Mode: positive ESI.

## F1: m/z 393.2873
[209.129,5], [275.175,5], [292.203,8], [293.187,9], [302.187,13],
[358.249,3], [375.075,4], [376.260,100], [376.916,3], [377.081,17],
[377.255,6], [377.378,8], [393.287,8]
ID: The ion is C21H37N4O3+. Confidence 0.97. tR 33 s.
Peaks:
393.287 C21H37N4O3+ precursor
377.255 C20H33N4O3+ (loss of CH4)
376.260 C21H34N3O3+ (loss of NH3)
302.187 C19H26O3+•
293.187 C16H25N2O3+ (loss of C5H12N2)
292.203 C16H26N3O2+ (loss of C5H11NO)
275.175 C16H23N2O2+ (loss of C5H14N2O)
209.129 C11H17N2O2+ (loss of C10H20N2O)

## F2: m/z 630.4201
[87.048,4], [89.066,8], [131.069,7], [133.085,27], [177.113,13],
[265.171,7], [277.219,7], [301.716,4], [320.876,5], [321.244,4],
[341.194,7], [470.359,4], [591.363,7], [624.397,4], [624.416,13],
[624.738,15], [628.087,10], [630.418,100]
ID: No confident match or formula. tR 49 s.

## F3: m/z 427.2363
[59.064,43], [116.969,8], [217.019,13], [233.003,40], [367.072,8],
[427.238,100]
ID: Unknown. tR 54 s.

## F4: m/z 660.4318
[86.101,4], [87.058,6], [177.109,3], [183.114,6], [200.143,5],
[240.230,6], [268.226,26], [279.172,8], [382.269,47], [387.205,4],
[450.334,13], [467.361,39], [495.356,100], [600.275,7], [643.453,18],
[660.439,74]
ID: Not annotated. tR 62 s.

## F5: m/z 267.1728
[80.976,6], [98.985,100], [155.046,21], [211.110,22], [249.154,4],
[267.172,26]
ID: Tributyl phosphate, CCCCOP(=O)(OCCCC)OCCCC; C12H27O4P, [M+H]+. No standard was run. Confidence 0.92. tR 68 s.
Structure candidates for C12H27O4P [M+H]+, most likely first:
92% Tributyl phosphate, CCCCOP(=O)(OCCCC)OCCCC
8% other
Peaks:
267.172 C12H28O4P+ precursor
211.110 C8H20O4P+ (loss of C4H8)
155.046 C4H12O4P+ (loss of C8H16)
98.985 H4O4P+ (loss of C12H24)

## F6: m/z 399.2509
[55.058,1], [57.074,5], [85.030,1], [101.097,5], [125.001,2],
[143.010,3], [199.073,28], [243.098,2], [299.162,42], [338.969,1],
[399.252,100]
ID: Level 2: Tri(butoxyethyl)phosphate | C18H39O7P | [M+H]+ | CCCCOCCOP(=O)(OCCOCCCC)OCCOCCCC. tR 71 s.
Peaks:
399.252 C18H40O7P+ precursor
299.162 C12H28O6P+ (loss of C6H12O)
243.098 C8H20O6P+ (loss of C10H20O)
199.073 C6H16O5P+
143.010 C2H8O5P+
125.001 C2H6O4P+
101.097 C6H13O+

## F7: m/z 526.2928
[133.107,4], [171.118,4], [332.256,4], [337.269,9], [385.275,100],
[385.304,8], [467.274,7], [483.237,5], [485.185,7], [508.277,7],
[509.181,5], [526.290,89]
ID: LPE 22:6, C27H44NO7P, [M+H]+; lysophosphatidylethanolamine by its class-specific fragments. tR 75 s.
Peaks:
526.290 C27H45NO7P+ precursor
385.275 C25H37O3+ (loss of C2H8NO4P)
171.118 C13H15+

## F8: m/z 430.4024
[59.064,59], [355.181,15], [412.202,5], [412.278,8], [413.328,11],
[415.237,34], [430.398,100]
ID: Unknown. tR 77 s.

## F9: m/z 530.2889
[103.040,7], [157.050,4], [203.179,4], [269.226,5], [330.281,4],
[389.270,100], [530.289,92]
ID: The ion is C26H45NO8P+. Confidence 0.97. tR 81 s.
Peaks:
530.289 C26H45NO8P+ precursor
389.270 C24H37O4+ (loss of C2H8NO4P)
269.226 C20H29+
203.179 C15H23+
157.050 C7H9O4+
103.040 C4H7O3+

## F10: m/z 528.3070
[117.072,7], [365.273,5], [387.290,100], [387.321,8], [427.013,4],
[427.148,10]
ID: [M+H]+ of LPE 22:5, C27H46NO7P (rule-based lipid annotation). tR 84 s.
Peaks:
387.290 C25H39O3+ (loss of C2H8NO4P)

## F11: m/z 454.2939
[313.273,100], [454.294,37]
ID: Lipid: LPE 16:0 (C21H44NO7P, [M+H]+). The spectrum gives chain length, not branching or attachment site. tR 94 s.
Peaks:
454.294 C21H45NO7P+ precursor
313.273 C19H37O3+ (loss of C2H8NO4P)

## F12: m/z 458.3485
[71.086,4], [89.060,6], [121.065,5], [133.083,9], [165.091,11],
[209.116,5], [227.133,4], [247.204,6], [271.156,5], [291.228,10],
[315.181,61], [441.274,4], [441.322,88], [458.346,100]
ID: Likely formula C25H44O6 ([M+NH4]+, ion C25H48NO6+). Confidence 0.99. tR 94 s.
Structure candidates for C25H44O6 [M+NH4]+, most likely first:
50% CCCCCCC(C)(C)c1ccc(OCCOCCOCCOCCOCCO)cc1
6% CCCCCCCCCc1ccc(OCCOCCOCCOCCOCCO)cc1
4% CCC(C)CCC(CC)c1ccc(OCCOCCOCCOCCOCCO)cc1
4% CCCCCC(C)(CC)c1ccc(OCCOCCOCCOCCOCCO)cc1
36% other
Peaks:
458.346 C25H48NO6+ precursor
441.322 C25H45O6+ (loss of NH3)
315.181 C16H27O6+ (loss of C9H21N)
271.156 C14H23O5+ (loss of C11H25NO)
165.091 C10H13O2+
121.065 C8H9O+

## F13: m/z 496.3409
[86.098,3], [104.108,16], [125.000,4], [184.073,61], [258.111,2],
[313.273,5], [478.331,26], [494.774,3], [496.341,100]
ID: Level 3: LPC 16:0 | C24H50NO7P | [M+H]+. tR 96 s.
Peaks:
496.341 C24H51NO7P+ precursor
478.331 C24H49NO6P+ (loss of H2O)
313.273 C19H37O3+ (loss of C5H14NO4P)
184.073 C5H15NO4P+
125.000 C2H6O4P+
104.108 C5H14NO+

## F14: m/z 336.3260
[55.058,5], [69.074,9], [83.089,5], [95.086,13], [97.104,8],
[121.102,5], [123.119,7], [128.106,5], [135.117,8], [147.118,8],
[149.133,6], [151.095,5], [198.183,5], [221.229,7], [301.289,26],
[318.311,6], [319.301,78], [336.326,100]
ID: The ion is C22H42NO+. Confidence 0.99. tR 108 s.
Peaks:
336.326 C22H42NO+ precursor
319.301 C22H39O+ (loss of NH3)
301.289 C22H37+ (loss of H2O + NH3)
149.133 C11H17+ (loss of C11H25NO)
147.118 C11H15+ (loss of C11H27NO)
135.117 C10H15+
128.106 C7H14NO+
121.102 C9H13+
95.086 C7H11+

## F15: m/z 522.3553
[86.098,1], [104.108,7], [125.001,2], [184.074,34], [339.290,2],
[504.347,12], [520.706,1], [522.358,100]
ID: Fragments are those of a lysophosphatidylcholine. Mass fits LPC 18:1, C26H52NO7P, as [M+H]+. tR 109 s.
Peaks:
522.358 C26H53NO7P+ precursor
504.347 C26H51NO6P+ (loss of H2O)
339.290 C21H39O3+ (loss of C5H14NO4P)
184.074 C5H15NO4P+
125.001 C2H6O4P+
104.108 C5H14NO+

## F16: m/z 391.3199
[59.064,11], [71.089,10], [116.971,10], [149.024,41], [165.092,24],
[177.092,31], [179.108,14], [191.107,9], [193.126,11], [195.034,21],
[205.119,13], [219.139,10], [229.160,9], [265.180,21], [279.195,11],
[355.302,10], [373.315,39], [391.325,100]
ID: Not annotated. tR 118 s.

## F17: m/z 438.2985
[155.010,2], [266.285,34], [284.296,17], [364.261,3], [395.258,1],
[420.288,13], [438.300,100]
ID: [M+H]+ of LPE O-16:1, C21H44NO6P; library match, given at the level the spectrum supports. tR 118 s.
Peaks:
438.300 C21H45NO6P+ precursor
420.288 C21H43NO5P+ (loss of H2O)
364.261 C18H39NO4P+ (loss of C3H6O2)
284.296 C18H38NO+ (loss of C3H7O5P)
266.285 C18H36N+ (loss of C3H9O6P)
155.010 C3H8O5P+

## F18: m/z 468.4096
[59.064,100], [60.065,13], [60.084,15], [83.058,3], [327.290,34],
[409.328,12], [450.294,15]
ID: Unknown. tR 119 s.

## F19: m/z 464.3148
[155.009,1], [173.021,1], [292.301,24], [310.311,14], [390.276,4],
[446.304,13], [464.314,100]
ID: [M+H]+ of LPE O-18:2, C23H46NO6P. Confidence 0.95. tR 129 s.
Peaks:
464.314 C23H47NO6P+ precursor
446.304 C23H45NO5P+ (loss of H2O)
390.276 C20H41NO4P+ (loss of C3H6O2)
310.311 C20H40NO+ (loss of C3H7O5P)
292.301 C20H38N+ (loss of C3H9O6P)
173.021 C3H10O6P+

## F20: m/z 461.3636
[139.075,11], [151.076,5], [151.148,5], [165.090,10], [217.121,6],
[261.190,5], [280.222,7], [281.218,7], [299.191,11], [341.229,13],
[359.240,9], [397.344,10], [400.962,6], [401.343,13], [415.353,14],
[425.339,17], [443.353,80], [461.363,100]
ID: The ion is C29H49O4+. Confidence 0.98. tR 134 s.
Peaks:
461.363 C29H49O4+ precursor
443.353 C29H47O3+ (loss of H2O)
401.343 C27H45O2+ (loss of C2H4O2)
151.148 C11H19+
151.076 C9H11O2+
139.075 C8H11O2+

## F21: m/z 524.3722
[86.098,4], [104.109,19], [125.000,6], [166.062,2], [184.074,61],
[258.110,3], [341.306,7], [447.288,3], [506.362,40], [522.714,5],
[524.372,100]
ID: lysophosphatidylcholine; LPC 18:0; C26H54NO7P; [M+H]+. tR 144 s.
Peaks:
524.372 C26H55NO7P+ precursor
506.362 C26H53NO6P+ (loss of H2O)
447.288 C23H44O6P+ (loss of C3H11NO)
341.306 C21H41O3+ (loss of C5H14NO4P)
258.110 C8H21NO6P+
184.074 C5H15NO4P+
125.000 C2H6O4P+

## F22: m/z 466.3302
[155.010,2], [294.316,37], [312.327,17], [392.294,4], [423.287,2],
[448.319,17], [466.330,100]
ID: Likely formula C23H48NO6P ([M+H]+, ion C23H49NO6P+). Likely class: Glycerophospholipids. Confidence 0.98. tR 170 s.
Peaks:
466.330 C23H49NO6P+ precursor
448.319 C23H47NO5P+ (loss of H2O)
423.287 C21H44O6P+ (loss of C2H5N)
392.294 C20H43NO4P+ (loss of C3H6O2)
312.327 C20H42NO+ (loss of C3H7O5P)
294.316 C20H40N+ (loss of C3H9O6P)
155.010 C3H8O5P+

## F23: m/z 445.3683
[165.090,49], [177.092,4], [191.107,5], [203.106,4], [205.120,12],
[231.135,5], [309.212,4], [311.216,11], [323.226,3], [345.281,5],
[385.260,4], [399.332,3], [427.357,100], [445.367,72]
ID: The ion is C29H49O3+. Confidence 1.00. tR 189 s.
Structure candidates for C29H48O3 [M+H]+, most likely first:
9% Cc1c(C)c2c(c(C)c1O)CCC(C)(CCCC(C)CCCC(C)CCCC(C)C=O)O2 (in silico)
3% CC(C)=CCCC(C)CCCC(C)CCCC(C)(O)CCC1=C(C)C(=O)C(C)=C(C)C1=O
88% other
Peaks:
445.367 C29H49O3+ precursor
427.357 C29H47O2+ (loss of H2O)
345.281 C23H37O2+ (loss of C6H12O)
191.107 C12H15O2+
177.092 C11H13O2+
165.090 C10H13O2+

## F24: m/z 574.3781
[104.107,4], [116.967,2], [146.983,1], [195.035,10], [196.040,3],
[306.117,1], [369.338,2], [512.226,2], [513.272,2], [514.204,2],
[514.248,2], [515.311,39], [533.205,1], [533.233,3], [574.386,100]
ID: No confident match or formula. tR 198 s.

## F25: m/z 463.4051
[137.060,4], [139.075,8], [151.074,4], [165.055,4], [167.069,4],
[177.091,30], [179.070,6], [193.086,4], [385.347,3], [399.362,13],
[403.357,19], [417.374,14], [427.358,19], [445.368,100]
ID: No confident match or formula. tR 199 s.

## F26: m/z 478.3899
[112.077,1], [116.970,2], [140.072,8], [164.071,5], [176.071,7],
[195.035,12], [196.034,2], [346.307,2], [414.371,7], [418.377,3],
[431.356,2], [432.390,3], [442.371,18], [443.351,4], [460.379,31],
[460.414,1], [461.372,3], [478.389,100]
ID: The ion is C29H52NO4+. Confidence 0.99. tR 202 s.
Peaks:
478.389 C29H52NO4+ precursor
460.379 C29H50NO3+ (loss of H2O)
443.351 C29H47O3+ (loss of H2O + NH3)
442.371 C29H48NO2+ (loss of 2 H2O)
431.356 C28H47O3+ (loss of CH5NO)
176.071 C10H10NO2+
164.071 C9H10NO2+
140.072 C7H10NO2+
112.077 C6H10NO+

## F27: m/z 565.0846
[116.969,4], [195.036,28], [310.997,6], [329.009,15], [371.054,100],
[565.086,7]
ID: No annotation. tR 203 s.

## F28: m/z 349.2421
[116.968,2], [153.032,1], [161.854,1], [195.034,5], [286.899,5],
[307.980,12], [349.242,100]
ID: No confident match or formula. tR 204 s.

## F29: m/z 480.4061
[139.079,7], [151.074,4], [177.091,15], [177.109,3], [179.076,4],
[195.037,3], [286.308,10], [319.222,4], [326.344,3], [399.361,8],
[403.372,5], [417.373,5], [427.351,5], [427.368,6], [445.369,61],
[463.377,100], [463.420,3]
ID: Likely formula C29H50O4 ([M+NH4]+, ion C29H54NO4+). Confidence 0.96. tR 204 s.
Structure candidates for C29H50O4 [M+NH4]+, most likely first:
16% CC1=C(CCC(C)(O)CCCC(C)CCCC(C)CCCC(C)C)C(=O)C2(C)OC2(C)C1=O
15% Alpha-Tocospiro A, CC(=O)C1(O)C(C)=C(C)C(=O)C12CCC(C)(CCCC(C)CCCC(C)CCCC(C)C)O2
10% CC1=C(C)C(=O)C2(CCC(C)(O)CCCC(C)CCCC(C)CCCC(C)C)OC2(C)C1=O
7% CC1=C2CCC(C)(CCCC(C)CCCC(C)CCCC(C)C)OC23OC3(C)C(C)(O)C1=O
5% CC(=O)C12OC(C)(CCCC(C)CCCC(C)CCCC(C)C)CCC1(O)C(=O)C(C)=C2C
47% other
Peaks:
463.377 C29H51O4+ (loss of NH3)
445.369 C29H49O3+ (loss of H2O + NH3)
417.373 C28H49O2+ (loss of CH5NO2)
399.361 C28H47O+ (loss of CH7NO3)
177.091 C11H13O2+

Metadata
Study organism: Homo sapiens/Rattus norvegicus
Method: QTOF positive mode
Dataset: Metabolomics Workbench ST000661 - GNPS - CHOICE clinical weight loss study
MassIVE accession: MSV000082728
